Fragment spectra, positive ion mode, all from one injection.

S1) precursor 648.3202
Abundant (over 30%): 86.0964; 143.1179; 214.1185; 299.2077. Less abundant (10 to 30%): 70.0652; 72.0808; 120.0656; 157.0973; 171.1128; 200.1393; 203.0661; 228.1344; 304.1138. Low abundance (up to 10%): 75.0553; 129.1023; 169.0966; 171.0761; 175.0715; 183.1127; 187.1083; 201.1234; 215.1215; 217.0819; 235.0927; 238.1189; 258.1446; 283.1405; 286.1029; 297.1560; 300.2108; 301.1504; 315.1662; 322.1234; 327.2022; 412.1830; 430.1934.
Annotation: Peaks explained: 304.1138 C11H18N3O7+, 299.2077 C14H27N4O3+, 214.1185 C9H16N3O3+, 157.0973 C7H13N2O2+, 143.1179 C7H15N2O+, 86.0964 C5H12N+. Likely formula C26H45N7O12 ([M+H]+, ion C26H46N7O12+). Class: Polypeptides. (p = 0.96). RT 2.6 min.

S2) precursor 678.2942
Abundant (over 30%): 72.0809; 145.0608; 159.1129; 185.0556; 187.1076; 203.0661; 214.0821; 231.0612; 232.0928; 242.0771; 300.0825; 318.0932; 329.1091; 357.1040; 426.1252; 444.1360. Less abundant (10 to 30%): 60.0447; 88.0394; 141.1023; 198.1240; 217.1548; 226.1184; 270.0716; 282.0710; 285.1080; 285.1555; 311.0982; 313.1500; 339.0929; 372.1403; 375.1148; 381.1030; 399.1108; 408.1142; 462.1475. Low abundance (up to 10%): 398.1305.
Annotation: Assigned ions: 357.1040 C13H17N4O8+, 231.0612 C8H11N2O6+, 214.0821 C8H12N3O4+, 203.0661 C7H11N2O5+, 145.0608 C5H9N2O3+, 72.0809 C4H10N+. Likely formula C26H43N7O14 ([M+H]+, ion C26H44N7O14+). (p = 0.93). RT 2.6 min.

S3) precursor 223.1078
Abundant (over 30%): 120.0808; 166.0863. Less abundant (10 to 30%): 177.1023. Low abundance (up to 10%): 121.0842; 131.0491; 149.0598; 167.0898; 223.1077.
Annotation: [M+H]+, C11H14N2O3, NCC(=O)NC(Cc1ccccc1)C(=O)O, Glycyl-L-phenylalanine [level 2]. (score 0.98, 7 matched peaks). RT 2.6 min.

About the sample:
Species named by the depositors: Mammalia
Mass spectrometer: Q Exactive
Extract: 50% methanol
Method: LC-MS/MS, Q Exactive, DDA
Material: in vitro digested food
Dataset: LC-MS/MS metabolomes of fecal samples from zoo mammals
